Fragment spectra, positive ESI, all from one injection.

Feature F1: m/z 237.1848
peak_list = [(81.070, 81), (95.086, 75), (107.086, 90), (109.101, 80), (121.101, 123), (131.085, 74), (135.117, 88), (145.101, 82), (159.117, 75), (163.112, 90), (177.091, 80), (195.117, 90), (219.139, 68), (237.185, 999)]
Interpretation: Composition C15H25O2+; not identified further. tR 10.5 min.
Peak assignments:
- 237.185 C15H25O2+ precursor
- 163.112 C11H15O+ (C4H10O lost)
- 159.117 C12H15+ (C3H10O2 lost)
- 135.117 C10H15+
- 121.101 C9H13+
- 109.101 C8H13+
- 107.086 C8H11+
- 95.086 C7H11+
- 81.070 C6H9+

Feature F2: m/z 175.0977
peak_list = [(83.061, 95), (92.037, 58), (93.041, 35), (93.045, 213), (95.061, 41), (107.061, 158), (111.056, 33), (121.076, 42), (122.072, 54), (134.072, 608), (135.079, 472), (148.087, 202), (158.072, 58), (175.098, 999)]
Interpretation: Composition C9H11N4+; not identified further. tR 12.4 min.
Peak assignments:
- 175.098 C9H11N4+ precursor
- 158.072 C9H8N3+ (NH3 lost)
- 148.087 C8H10N3+ (HCN lost)
- 135.079 C7H9N3+•
- 134.072 C7H8N3+ (C2H3N lost)
- 122.072 C6H8N3+ (C3H3N lost)
- 121.076 C7H9N2+ (C2H2N2 lost)
- 107.061 C6H7N2+ (C3H4N2 lost)
- 95.061 C5H7N2+ (C4H4N2 lost)
- 93.045 C5H5N2+ (C4H6N2 lost)
- 83.061 C4H7N2+ (C5H4N2 lost)

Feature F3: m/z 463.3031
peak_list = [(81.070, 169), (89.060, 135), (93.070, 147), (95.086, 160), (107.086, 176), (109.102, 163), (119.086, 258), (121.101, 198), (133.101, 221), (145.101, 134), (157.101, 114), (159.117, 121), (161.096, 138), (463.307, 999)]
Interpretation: C25H44NaO6+; most likely C25H44O6 as [M+Na]+. No structure assigned. This ion alone may not settle the call. tR 10.7 min.
Peak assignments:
- 463.307 C25H44NaO6+ precursor
- 161.096 C11H13O+
- 159.117 C12H15+
- 157.101 C12H13+
- 145.101 C11H13+
- 133.101 C10H13+
- 121.101 C9H13+
- 119.086 C9H11+
- 109.102 C8H13+
- 107.086 C8H11+
- 95.086 C7H11+
- 93.070 C7H9+
- 81.070 C6H9+

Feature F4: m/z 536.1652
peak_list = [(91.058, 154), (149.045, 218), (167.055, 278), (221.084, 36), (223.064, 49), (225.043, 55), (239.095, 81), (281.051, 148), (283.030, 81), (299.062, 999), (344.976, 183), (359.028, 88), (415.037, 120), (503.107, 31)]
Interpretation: Not annotated. tR 11.7 min.

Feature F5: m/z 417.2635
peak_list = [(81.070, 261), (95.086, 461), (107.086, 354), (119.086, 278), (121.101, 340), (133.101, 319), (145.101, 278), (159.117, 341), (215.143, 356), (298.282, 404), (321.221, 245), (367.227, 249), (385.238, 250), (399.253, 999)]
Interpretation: Composition C25H37O5+; not identified further. tR 10.5 min.
Peak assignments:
- 399.253 C25H35O4+ (H2O lost)
- 385.238 C24H33O4+ (CH4O lost)
- 367.227 C24H31O3+ (CH6O2 lost)
- 215.143 C15H19O+
- 159.117 C12H15+
- 145.101 C11H13+
- 133.101 C10H13+
- 121.101 C9H13+
- 119.086 C9H11+
- 107.086 C8H11+
- 95.086 C7H11+
- 81.070 C6H9+

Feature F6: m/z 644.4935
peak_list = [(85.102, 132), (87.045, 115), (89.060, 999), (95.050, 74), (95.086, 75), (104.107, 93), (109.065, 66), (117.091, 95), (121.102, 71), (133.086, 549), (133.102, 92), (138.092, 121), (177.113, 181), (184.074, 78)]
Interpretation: C32H70NO11+; most likely C32H66O11 as [M+NH4]+. No structure assigned. Class: Organooxygen compounds. tR 10.8 min.
Possible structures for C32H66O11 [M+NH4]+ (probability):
- 60% CCCCCCCCCCCCOCCOCCOCCOCCOCCOCCOCCOCCOCCOCCO
- 3% CC(C)CC(C)CC(CC(C)C)OCCOCCOCCOCCOCCOCCOCCOCCOCCOCCO
- 37% something else
Peak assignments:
- 177.113 C8H17O4+
- 133.102 C10H13+
- 133.086 C6H13O3+
- 121.102 C9H13+
- 117.091 C6H13O2+
- 109.065 C7H9O+
- 95.086 C7H11+
- 95.050 C6H7O+
- 89.060 C4H9O2+
- 87.045 C4H7O2+
- 85.102 C6H13+

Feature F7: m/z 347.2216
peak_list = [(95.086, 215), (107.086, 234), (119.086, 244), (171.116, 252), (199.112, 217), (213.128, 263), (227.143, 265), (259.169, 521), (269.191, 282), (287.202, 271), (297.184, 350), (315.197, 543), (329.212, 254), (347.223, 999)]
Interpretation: Composition C21H31O4+; not identified further. tR 10.4 min.
Peak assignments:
- 347.223 C21H31O4+ precursor
- 329.212 C21H29O3+ (H2O lost)
- 315.197 C20H27O3+ (CH4O lost)
- 287.202 C19H27O2+ (C2H4O2 lost)
- 269.191 C19H25O+ (C2H6O3 lost)
- 259.169 C17H23O2+ (C4H8O2 lost)
- 227.143 C16H19O+
- 213.128 C15H17O+
- 199.112 C14H15O+
- 119.086 C9H11+
- 107.086 C8H11+
- 95.086 C7H11+

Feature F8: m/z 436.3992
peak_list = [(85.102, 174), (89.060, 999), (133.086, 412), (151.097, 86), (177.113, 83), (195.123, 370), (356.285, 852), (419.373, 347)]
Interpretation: C24H54NO5+; most likely C24H50O5 as [M+NH4]+. No structure assigned. Class: Organooxygen compounds. tR 11.8 min.
Possible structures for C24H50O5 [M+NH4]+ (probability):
- 45% 2-[2-[2-(2-hexadecoxyethoxy)ethoxy]ethoxy]ethanol, CCCCCCCCCCCCCCCCOCCOCCOCCOCCO
- 55% something else
Peak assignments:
- 419.373 C24H51O5+ (NH3 lost)
- 195.123 C8H19O5+
- 151.097 C6H15O4+
- 85.102 C6H13+

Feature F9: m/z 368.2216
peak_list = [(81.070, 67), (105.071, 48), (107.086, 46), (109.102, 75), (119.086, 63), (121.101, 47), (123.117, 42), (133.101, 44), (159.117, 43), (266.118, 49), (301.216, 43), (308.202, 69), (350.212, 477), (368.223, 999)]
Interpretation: Composition C23H30NO3+; not identified further. tR 10.7 min.
Peak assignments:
- 368.223 C23H30NO3+ precursor
- 350.212 C23H28NO2+ (H2O lost)
- 308.202 C21H26NO+ (C2H4O2 lost)
- 301.216 C20H29O2+ (C3HNO lost)
- 266.118 C17H16NO2+
- 159.117 C12H15+
- 133.101 C10H13+
- 123.117 C9H15+
- 121.101 C9H13+
- 119.086 C9H11+
- 109.102 C8H13+
- 107.086 C8H11+
- 105.071 C8H9+
- 81.070 C6H9+

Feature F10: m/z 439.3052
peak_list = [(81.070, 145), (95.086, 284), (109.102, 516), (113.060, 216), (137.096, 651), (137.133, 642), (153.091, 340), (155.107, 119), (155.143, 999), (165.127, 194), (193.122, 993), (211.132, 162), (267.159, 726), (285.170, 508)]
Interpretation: Composition C25H43O6+; not identified further. tR 10.7 min.
Peak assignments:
- 285.170 C15H25O5+
- 267.159 C15H23O4+
- 211.132 C12H19O3+
- 193.122 C12H17O2+
- 165.127 C11H17O+
- 155.143 C10H19O+
- 155.107 C9H15O2+
- 153.091 C9H13O2+
- 137.133 C10H17+
- 137.096 C9H13O+
- 113.060 C6H9O2+
- 109.102 C8H13+
- 95.086 C7H11+
- 81.070 C6H9+

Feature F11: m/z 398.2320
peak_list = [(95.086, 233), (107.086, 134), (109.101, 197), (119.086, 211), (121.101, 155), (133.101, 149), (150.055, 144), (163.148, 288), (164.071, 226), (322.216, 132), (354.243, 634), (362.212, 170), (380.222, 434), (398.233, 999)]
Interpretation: Composition C24H32NO4+; not identified further. tR 10.8 min.
Peak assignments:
- 398.233 C24H32NO4+ precursor
- 380.222 C24H30NO3+ (H2O lost)
- 362.212 C24H28NO2+ (2 H2O lost)
- 354.243 C23H32NO2+ (CO2 lost)
- 164.071 C9H10NO2+
- 163.148 C12H19+
- 150.055 C8H8NO2+
- 133.101 C10H13+
- 121.101 C9H13+
- 119.086 C9H11+
- 109.101 C8H13+
- 107.086 C8H11+
- 95.086 C7H11+

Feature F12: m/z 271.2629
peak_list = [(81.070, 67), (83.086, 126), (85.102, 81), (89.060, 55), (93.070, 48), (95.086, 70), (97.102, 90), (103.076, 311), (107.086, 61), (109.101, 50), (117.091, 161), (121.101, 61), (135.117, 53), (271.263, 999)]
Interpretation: C17H35O2+; most likely C17H34O2 as [M+H]+. No structure assigned. tR 12.1 min.
Peak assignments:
- 271.263 C17H35O2+ precursor
- 135.117 C10H15+
- 121.101 C9H13+
- 117.091 C6H13O2+
- 109.101 C8H13+
- 107.086 C8H11+
- 103.076 C5H11O2+
- 97.102 C7H13+
- 95.086 C7H11+
- 93.070 C7H9+
- 85.102 C6H13+
- 83.086 C6H11+
- 81.070 C6H9+

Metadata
Source given for the study: environmental samples
Mass spectrometer: Q Exactive
Preparation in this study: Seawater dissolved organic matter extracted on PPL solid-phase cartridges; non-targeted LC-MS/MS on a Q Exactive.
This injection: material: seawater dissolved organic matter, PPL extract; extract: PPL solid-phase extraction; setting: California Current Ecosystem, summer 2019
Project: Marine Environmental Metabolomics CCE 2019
